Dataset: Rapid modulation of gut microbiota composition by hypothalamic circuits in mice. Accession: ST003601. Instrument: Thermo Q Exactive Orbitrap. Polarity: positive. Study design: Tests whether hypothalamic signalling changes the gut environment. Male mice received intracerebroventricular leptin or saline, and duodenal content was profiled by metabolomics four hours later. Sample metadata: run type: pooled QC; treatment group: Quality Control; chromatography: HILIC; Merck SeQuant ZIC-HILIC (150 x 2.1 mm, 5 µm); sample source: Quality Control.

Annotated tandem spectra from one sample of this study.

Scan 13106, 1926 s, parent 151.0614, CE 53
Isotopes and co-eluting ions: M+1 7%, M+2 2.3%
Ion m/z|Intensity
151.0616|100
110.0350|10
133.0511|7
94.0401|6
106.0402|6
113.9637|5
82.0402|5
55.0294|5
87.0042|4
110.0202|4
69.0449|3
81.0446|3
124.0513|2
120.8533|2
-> The ion is C6H7N4O+. (p = 1.00).
Peak formulas, by exact mass: 55.0294 = C2H3N2+ (loss of C4H4N2O); 69.0449 = C3H5N2+ (loss of C3H2N2O); 81.0446 = C4H5N2+ (loss of C2H2N2O); 82.0402 = C3H4N3+ (loss of C3H3NO); 94.0401 = C4H4N3+ (loss of C2H3NO); 106.0402 = C5H4N3+ (loss of CH3NO); 110.0350 = C4H4N3O+ (loss of C2H3N); 124.0513 = C5H6N3O+ (loss of HCN); 133.0511 = C6H5N4+ (loss of H2O); 151.0616 = precursor

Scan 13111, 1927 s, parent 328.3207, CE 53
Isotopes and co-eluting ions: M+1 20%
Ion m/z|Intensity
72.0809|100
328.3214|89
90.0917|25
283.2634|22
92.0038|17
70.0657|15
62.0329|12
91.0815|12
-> Ion C20H42NO2+, likely [M+H]+ of C20H41NO2; structure open. (p = 0.96).
Possible structures for C20H41NO2 [M+H]+ (probability): 2-(dimethylamino)ethyl hexadecanoate, CCCCCCCCCCCCCCCC(=O)OCCN(C)C (0.16); 1-(dimethylamino)ethyl hexadecanoate, CCCCCCCCCCCCCCCC(=O)OC(C)N(C)C (0.09); other (0.75)
Peak formulas, by exact mass: 70.0657 = C4H8N+; 72.0809 = C4H10N+; 90.0917 = C4H12NO+; 283.2634 = C18H35O2+ (loss of C2H7N); 328.3214 = precursor

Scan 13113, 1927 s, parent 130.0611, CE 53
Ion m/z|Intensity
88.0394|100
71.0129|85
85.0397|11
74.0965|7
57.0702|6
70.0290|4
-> Ion C4H8N3O2+, likely [M+H]+ of C4H7N3O2; structure open. (p = 0.98).
Peak formulas, by exact mass: 71.0129 = C3H3O2+ (loss of CH5N3); 85.0397 = C3H5N2O+ (loss of CH3NO); 88.0394 = C3H6NO2+ (loss of CH2N2)

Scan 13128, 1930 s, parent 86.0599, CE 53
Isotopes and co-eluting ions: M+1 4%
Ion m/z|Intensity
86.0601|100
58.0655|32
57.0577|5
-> The ion is C4H8NO+. (p = 0.99).
Peak formulas, by exact mass: 58.0655 = C3H8N+ (loss of CO); 86.0601 = precursor

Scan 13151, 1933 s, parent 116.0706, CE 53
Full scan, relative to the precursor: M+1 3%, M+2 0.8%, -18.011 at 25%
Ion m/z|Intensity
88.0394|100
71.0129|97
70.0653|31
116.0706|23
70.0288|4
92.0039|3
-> Ion C5H10NO2+, likely [M+H]+ of C5H9NO2; structure open. (p = 0.97).
Peak formulas, by exact mass: 70.0653 = C4H8N+ (loss of CH2O2); 71.0129 = C3H3O2+ (loss of C2H7N); 88.0394 = C3H6NO2+ (loss of C2H4); 116.0706 = precursor

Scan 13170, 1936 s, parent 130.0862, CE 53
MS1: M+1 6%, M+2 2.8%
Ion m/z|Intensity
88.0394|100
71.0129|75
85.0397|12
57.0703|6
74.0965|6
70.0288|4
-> Ion C6H12NO2+, likely [M+H]+ of C6H11NO2; structure open. (p = 0.95).
Possible structures for C6H11NO2 [M+H]+ (probability): CC(C)NC(=O)C=CO (in silico) (0.09); 3-propoxyprop-2-enamide, CCCOC=CC(N)=O (0.03); 3-hydroxy-N-propylprop-2-enamide, CCCNC(=O)C=CO (0.03); other (0.85)
Peak formulas, by exact mass: 57.0703 = C4H9+ (loss of C2H3NO2); 70.0288 = C3H4NO+ (loss of C3H8O); 71.0129 = C3H3O2+ (loss of C3H9N); 74.0965 = C4H12N+ (loss of C2O2); 88.0394 = C3H6NO2+ (loss of C3H6)

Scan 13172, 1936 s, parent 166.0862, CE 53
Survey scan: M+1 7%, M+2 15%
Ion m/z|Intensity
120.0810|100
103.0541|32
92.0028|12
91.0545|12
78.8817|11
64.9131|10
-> [M+H]+ of C9H11NO2: Phenylalanine, NC(Cc1ccccc1)C(=O)O. Class: Carboxylic acids and derivatives. (p = 0.92).
Possible structures for C9H11NO2 [M+H]+ (probability): Phenylalanine, NC(Cc1ccccc1)C(=O)O (0.92); other (0.08)
Peak formulas, by exact mass: 91.0545 = C7H7+ benzyl/tropylium; 103.0541 = C8H7+ (loss of CH5NO2); 120.0810 = C8H10N+ phenylalanine immonium

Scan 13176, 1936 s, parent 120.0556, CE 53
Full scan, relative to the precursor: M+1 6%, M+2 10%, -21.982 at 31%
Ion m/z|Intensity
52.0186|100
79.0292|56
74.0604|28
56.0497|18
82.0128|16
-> The ion is C6H6N3+. (p = 0.99).
Peak formulas, by exact mass: 52.0186 = C3H2N+ (loss of C3H4N2); 79.0292 = C4H3N2+ (loss of C2H3N)

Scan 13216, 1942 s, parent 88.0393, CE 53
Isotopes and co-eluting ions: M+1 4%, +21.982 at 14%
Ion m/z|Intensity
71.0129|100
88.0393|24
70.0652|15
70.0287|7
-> The ion is C3H6NO2+. (p = 1.00).
Peak formulas, by exact mass: 70.0287 = C3H4NO+ (loss of H2O); 71.0129 = C3H3O2+ (loss of NH3); 88.0393 = precursor

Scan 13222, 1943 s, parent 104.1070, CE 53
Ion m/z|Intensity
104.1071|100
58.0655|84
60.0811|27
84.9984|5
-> The ion is C5H14NO+. (p = 1.00).
Peak formulas, by exact mass: 58.0655 = C3H8N+ (loss of C2H6O); 60.0811 = C3H10N+ (loss of C2H4O); 104.1071 = precursor

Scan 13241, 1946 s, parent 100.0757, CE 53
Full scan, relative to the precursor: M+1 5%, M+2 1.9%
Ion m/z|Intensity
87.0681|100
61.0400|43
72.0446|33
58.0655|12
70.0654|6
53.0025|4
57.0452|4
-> The ion is C5H10NO+. (p = 0.90).
Peak formulas, by exact mass: 53.0025 = C3HO+ (loss of C2H9N); 58.0655 = C3H8N+ (loss of C2H2O); 70.0654 = C4H8N+ (loss of CH2O); 72.0446 = C3H6NO+ (loss of C2H4)

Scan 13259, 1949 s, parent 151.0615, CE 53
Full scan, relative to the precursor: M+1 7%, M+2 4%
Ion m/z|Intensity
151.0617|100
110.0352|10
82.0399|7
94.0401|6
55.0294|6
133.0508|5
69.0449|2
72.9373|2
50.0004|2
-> The ion is C6H7N4O+. Class: Imidazopyrimidines. (p = 1.00).
Peak formulas, by exact mass: 55.0294 = C2H3N2+ (loss of C4H4N2O); 69.0449 = C3H5N2+ (loss of C3H2N2O); 82.0399 = C3H4N3+ (loss of C3H3NO); 94.0401 = C4H4N3+ (loss of C2H3NO); 110.0352 = C4H4N3O+ (loss of C2H3N); 133.0508 = C6H5N4+ (loss of H2O); 151.0617 = precursor

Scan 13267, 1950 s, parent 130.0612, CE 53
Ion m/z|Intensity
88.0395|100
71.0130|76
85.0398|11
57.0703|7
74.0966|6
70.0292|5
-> Ion C4H8N3O2+, likely [M+H]+ of C4H7N3O2; structure open. (p = 0.98).
Peak formulas, by exact mass: 70.0292 = C3H4NO+ (loss of CH4N2O); 71.0130 = C3H3O2+ (loss of CH5N3); 85.0398 = C3H5N2O+ (loss of CH3NO); 88.0395 = C3H6NO2+ (loss of CH2N2)

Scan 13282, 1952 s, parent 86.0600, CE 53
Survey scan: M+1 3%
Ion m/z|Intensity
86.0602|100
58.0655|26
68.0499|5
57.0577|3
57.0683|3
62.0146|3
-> Ion C4H8NO+, likely [M+H]+ of C4H7NO; structure open. (p = 0.84).
Peak formulas, by exact mass: 58.0655 = C3H8N+ (loss of CO); 68.0499 = C4H6N+ (loss of H2O); 86.0602 = precursor

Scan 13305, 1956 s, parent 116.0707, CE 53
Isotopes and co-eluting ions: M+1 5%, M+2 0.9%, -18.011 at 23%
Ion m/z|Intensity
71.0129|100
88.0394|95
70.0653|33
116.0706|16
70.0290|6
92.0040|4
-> Ion C5H10NO2+, likely [M+H]+ of C5H9NO2; structure open. (p = 0.97).
Peak formulas, by exact mass: 70.0290 = C3H4NO+ (loss of C2H6O); 70.0653 = C4H8N+ (loss of CH2O2); 71.0129 = C3H3O2+ (loss of C2H7N); 88.0394 = C3H6NO2+ (loss of C2H4); 116.0706 = precursor

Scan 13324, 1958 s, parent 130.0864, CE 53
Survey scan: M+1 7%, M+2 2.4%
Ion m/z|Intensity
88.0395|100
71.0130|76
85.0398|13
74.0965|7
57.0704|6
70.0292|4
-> Ion C6H12NO2+, likely [M+H]+ of C6H11NO2; structure open. (p = 0.95).
Possible structures for C6H11NO2 [M+H]+ (probability): CC(C)NC(=O)C=CO (in silico) (0.09); 3-propoxyprop-2-enamide, CCCOC=CC(N)=O (0.03); 3-hydroxy-N-propylprop-2-enamide, CCCNC(=O)C=CO (0.03); other (0.85)
Peak formulas, by exact mass: 57.0704 = C4H9+ (loss of C2H3NO2); 70.0292 = C3H4NO+ (loss of C3H8O); 71.0130 = C3H3O2+ (loss of C3H9N); 74.0965 = C4H12N+ (loss of C2O2); 88.0395 = C3H6NO2+ (loss of C3H6)

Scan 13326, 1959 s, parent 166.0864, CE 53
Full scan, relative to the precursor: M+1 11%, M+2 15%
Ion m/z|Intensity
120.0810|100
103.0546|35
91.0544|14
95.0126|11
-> [M+H]+ of C9H11NO2: Phenylalanine, NC(Cc1ccccc1)C(=O)O. Class: Carboxylic acids and derivatives. (p = 0.94).
Possible structures for C9H11NO2 [M+H]+ (probability): Phenylalanine, NC(Cc1ccccc1)C(=O)O (0.94); other (0.06)
Peak formulas, by exact mass: 91.0544 = C7H7+ benzyl/tropylium; 95.0126 = C5H3O2+ (loss of C4H9N); 103.0546 = C8H7+ (loss of CH5NO2); 120.0810 = C8H10N+ phenylalanine immonium

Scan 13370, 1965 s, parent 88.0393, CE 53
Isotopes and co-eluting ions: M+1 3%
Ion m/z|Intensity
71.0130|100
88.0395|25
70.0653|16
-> The ion is C3H6NO2+. (p = 1.00).
Peak formulas, by exact mass: 71.0130 = C3H3O2+ (loss of NH3); 88.0395 = precursor

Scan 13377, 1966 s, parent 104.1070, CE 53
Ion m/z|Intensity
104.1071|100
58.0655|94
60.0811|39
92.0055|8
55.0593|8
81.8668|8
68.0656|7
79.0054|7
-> The ion is C5H14NO+. Class: Organonitrogen compounds. (p = 1.00).
Peak formulas, by exact mass: 58.0655 = C3H8N+ (loss of C2H6O); 60.0811 = C3H10N+ (loss of C2H4O); 104.1071 = precursor

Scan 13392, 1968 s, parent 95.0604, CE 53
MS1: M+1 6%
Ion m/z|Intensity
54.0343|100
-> The ion is C5H7N2+. (p = 1.00).
Peak formulas, by exact mass: 54.0343 = C3H4N+ (loss of C2H3N)

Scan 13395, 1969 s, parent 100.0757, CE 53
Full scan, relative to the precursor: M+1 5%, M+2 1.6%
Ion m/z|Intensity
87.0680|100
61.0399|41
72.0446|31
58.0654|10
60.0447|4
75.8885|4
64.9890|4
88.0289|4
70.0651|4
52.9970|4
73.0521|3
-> The ion is C5H10NO+. (p = 0.90).
Peak formulas, by exact mass: 58.0654 = C3H8N+ (loss of C2H2O); 60.0447 = C2H6NO+ (loss of C3H4); 72.0446 = C3H6NO+ (loss of C2H4)

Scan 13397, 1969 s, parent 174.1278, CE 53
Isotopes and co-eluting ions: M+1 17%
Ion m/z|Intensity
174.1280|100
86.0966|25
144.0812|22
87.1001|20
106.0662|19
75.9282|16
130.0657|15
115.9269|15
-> The ion is C12H16N+. (p = 0.96).
Peak formulas, by exact mass: 86.0966 = C5H12N+ (loss of C7H4); 106.0662 = C7H8N+ (loss of C5H8); 130.0657 = C9H8N+ (loss of C3H8); 144.0812 = C10H10N+ (loss of C2H6); 174.1280 = precursor

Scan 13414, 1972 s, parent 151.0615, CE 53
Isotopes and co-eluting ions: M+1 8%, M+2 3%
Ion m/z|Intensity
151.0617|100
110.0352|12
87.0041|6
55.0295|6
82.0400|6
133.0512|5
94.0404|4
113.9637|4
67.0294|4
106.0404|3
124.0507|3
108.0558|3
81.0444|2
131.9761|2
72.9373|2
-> The ion is C6H7N4O+. Class: Imidazopyrimidines. (p = 1.00).
Peak formulas, by exact mass: 55.0295 = C2H3N2+ (loss of C4H4N2O); 67.0294 = C3H3N2+ (loss of C3H4N2O); 81.0444 = C4H5N2+ (loss of C2H2N2O); 82.0400 = C3H4N3+ (loss of C3H3NO); 94.0404 = C4H4N3+ (loss of C2H3NO); 106.0404 = C5H4N3+ (loss of CH3NO); 108.0558 = C5H6N3+ (loss of HNCO); 110.0352 = C4H4N3O+ (loss of C2H3N); 124.0507 = C5H6N3O+ (loss of HCN); 133.0512 = C6H5N4+ (loss of H2O); 151.0617 = precursor

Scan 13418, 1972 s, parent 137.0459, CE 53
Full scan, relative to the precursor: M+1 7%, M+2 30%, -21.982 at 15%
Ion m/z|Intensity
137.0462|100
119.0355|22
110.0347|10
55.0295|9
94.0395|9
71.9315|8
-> Ion C5H5N4O+, likely [M+H]+ of C5H4N4O; structure open. (p = 0.89).
Possible structures for C5H4N4O [M+H]+ (probability): Hypoxanthine, Oc1ncnc2nc[nH]c12 (0.38); Allopurinol, Oc1ncnc2n[nH]cc12 (0.10); 2-Hydroxypurine, O=c1ncc2[nH]cnc2[nH]1 (0.05); other (0.47)
Peak formulas, by exact mass: 55.0295 = C2H3N2+ (loss of C3H2N2O); 94.0395 = C4H4N3+ (loss of HNCO); 110.0347 = C4H4N3O+ (loss of HCN); 119.0355 = C5H3N4+ (loss of H2O); 137.0462 = precursor

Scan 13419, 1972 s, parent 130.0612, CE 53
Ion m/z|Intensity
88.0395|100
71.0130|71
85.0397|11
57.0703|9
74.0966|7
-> Ion C4H8N3O2+, likely [M+H]+ of C4H7N3O2; structure open. (p = 0.98).
Peak formulas, by exact mass: 71.0130 = C3H3O2+ (loss of CH5N3); 85.0397 = C3H5N2O+ (loss of CH3NO); 88.0395 = C3H6NO2+ (loss of CH2N2)

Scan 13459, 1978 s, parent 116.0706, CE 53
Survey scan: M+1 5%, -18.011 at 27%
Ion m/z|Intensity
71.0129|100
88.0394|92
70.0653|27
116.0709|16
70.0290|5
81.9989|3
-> Ion C5H10NO2+, likely [M+H]+ of C5H9NO2; structure open. (p = 0.97).
Peak formulas, by exact mass: 70.0290 = C3H4NO+ (loss of C2H6O); 70.0653 = C4H8N+ (loss of CH2O2); 71.0129 = C3H3O2+ (loss of C2H7N); 88.0394 = C3H6NO2+ (loss of C2H4); 116.0709 = precursor
